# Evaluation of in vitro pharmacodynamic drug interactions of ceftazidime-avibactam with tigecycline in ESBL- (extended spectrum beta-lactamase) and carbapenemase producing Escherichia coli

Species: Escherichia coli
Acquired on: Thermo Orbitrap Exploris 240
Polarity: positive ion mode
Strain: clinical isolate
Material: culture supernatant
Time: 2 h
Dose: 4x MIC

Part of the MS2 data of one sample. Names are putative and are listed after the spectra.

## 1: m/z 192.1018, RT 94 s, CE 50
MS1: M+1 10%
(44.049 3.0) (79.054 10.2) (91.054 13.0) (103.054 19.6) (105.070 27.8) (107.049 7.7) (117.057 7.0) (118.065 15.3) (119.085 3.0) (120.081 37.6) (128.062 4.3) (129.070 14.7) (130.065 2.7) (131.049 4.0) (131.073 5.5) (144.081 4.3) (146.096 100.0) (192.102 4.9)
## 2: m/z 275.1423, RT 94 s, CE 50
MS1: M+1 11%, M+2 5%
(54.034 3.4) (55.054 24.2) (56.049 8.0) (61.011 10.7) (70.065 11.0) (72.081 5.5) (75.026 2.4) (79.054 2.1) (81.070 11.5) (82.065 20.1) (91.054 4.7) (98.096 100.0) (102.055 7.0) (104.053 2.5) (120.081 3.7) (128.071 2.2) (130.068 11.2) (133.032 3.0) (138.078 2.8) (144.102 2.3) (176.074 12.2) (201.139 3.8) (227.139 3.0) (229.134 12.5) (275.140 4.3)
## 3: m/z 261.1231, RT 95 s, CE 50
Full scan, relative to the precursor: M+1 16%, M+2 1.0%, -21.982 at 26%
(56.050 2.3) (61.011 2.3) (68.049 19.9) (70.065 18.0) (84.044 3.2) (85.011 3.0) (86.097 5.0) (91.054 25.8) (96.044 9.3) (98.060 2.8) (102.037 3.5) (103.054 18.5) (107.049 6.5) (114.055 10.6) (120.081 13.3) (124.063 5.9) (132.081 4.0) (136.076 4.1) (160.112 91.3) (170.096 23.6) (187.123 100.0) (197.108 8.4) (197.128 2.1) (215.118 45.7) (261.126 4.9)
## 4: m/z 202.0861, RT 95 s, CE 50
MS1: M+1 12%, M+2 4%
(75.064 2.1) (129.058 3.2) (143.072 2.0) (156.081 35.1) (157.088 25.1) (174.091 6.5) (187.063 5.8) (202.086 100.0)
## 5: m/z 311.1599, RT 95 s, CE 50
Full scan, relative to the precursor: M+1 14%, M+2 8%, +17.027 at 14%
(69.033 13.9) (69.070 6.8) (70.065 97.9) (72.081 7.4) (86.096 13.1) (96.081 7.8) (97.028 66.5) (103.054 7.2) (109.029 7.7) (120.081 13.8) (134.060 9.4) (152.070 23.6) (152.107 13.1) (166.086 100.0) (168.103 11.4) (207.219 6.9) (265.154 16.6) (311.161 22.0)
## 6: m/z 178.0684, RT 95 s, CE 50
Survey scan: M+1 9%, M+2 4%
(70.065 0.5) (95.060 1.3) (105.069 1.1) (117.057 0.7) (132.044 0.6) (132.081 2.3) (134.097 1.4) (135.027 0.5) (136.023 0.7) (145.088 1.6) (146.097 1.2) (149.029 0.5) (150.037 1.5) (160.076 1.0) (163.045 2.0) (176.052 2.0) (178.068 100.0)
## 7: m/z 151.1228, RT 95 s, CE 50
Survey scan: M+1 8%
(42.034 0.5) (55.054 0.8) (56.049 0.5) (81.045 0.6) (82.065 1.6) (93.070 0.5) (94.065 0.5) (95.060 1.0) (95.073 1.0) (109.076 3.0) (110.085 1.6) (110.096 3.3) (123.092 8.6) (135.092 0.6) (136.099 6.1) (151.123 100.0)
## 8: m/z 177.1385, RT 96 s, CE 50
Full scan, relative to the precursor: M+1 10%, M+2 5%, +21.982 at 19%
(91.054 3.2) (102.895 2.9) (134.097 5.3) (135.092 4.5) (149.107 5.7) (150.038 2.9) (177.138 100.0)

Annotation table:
1 (192.1018): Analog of 2-Hydroxy-N-phenylpropanamide (CC(O)C(=O)Nc1ccccc1); mass difference +26.0157, +C2H2. (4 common, 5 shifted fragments) That gives C11H13NO2 ([M+H]+). Suggests C2H2 more (two carbons and a double bond). The link is tentative.
Assigned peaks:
79.054 C6H7+
91.054 C7H7+
103.054 C8H7+
105.070 C8H9+
118.065 C8H8N+
119.085 C9H11+
120.081 C8H10N+
129.070 C10H9+
144.081 C10H10N+
146.096 C10H12N+
192.102 C11H14NO2+ precursor
2 (275.1423): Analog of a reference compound (CSCCC(NC(=O)C(N)C(C)C)C(=O)O); mass difference +26.0157, +C2H2. (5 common, 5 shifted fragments) So [M+H]+ of C12H22N2O3S. The formula is firmer than the structure.
Assigned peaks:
55.054 C4H7+
56.049 C3H6N+
70.065 C4H8N+
72.081 C4H10N+
81.070 C6H9+
82.065 C5H8N+
98.096 C6H12N+
102.055 C4H8NO2+
104.053 C4H10NS+
128.071 C6H10NO2+
130.068 C6H12NS+
133.032 C5H9O2S+
176.074 C7H14NO2S+
227.139 C11H19N2O3+
275.140 C12H23N2O3S+ precursor
3 (261.1231): The ion is C14H17N2O3+. (p = 1.00).
Assigned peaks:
68.049 C4H6N+
70.065 C4H8N+
86.097 C5H12N+
91.054 C7H7+
96.044 C5H6NO+
103.054 C8H7+
107.049 C7H7O+
114.055 C5H8NO2+
120.081 C8H10N+
132.081 C9H10N+
136.076 C8H10NO+
160.112 C11H14N+
170.096 C12H12N+
187.123 C12H15N2+
197.108 C13H13N2+
215.118 C13H15N2O+
261.126 C14H17N2O3+ precursor
Possible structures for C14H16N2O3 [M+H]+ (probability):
cyclo(-L-Phe-D-6-Hyp), O=C1C(Cc2ccccc2)N=C(O)C2(O)CCCN12, p=14%
cyclo(Phe-4-Hyp), O=C1C(Cc2ccccc2)N=C(O)C2CC(O)CN12, p=6%
3S-hydroxylcyclo(S-Pro-S-Phe), O=C1NC(Cc2ccccc2)C(=O)N2C(O)CCC12, p=6%
other, p=74%
4 (202.0861): Ion C12H12NO2+, likely [M+H]+ of C12H11NO2; structure open. (p = 0.99).
Assigned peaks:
156.081 C11H10N+
157.088 C11H11N+•
174.091 C11H12NO+
187.063 C11H9NO2+•
202.086 C12H12NO2+ precursor
Possible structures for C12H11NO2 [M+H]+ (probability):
2-quinolin-6-ylpropanoic acid, CC(C(=O)O)c1ccc2ncccc2c1, p=15%
other, p=85%
5 (311.1599): Ion C15H23N2O5+, likely [M+H]+ of C15H22N2O5; structure open. Likely class: Carboxylic acids and derivatives.
Assigned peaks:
69.033 C4H5O+
69.070 C5H9+
70.065 C4H8N+
72.081 C4H10N+
86.096 C5H12N+
96.081 C6H10N+
97.028 C5H5O2+
103.054 C8H7+
109.029 C6H5O2+
120.081 C8H10N+
134.060 C8H8NO+
152.070 C8H10NO2+
152.107 C9H14NO+
166.086 C9H12NO2+
168.103 C9H14NO2+
265.154 C14H21N2O3+
311.161 C15H23N2O5+ precursor
6 (178.0684): The ion is C10H12NS+.
Assigned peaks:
70.065 C4H8N+
105.069 C8H9+
117.057 C8H7N+•
132.081 C9H10N+
134.097 C9H12N+
135.027 C8H7S+
145.088 C10H11N+•
146.097 C10H12N+
149.029 C8H7NS+•
150.037 C8H8NS+
163.045 C9H9NS+•
178.068 C10H12NS+ precursor
7 (151.1228): The ion is C9H15N2+.
Assigned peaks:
42.034 C2H4N+
55.054 C4H7+
56.049 C3H6N+
81.045 C4H5N2+
82.065 C5H8N+
93.070 C7H9+
94.065 C6H8N+
95.060 C5H7N2+
109.076 C6H9N2+
110.096 C7H12N+
123.092 C7H11N2+
135.092 C8H11N2+
136.099 C8H12N2+•
151.123 C9H15N2+ precursor
8 (177.1385): Ion C11H17N2+, likely [M+H]+ of C11H16N2; structure open. (p = 0.82).
Assigned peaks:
91.054 C7H7+
134.097 C9H12N+
135.092 C8H11N2+
149.107 C9H13N2+
177.138 C11H17N2+ precursor
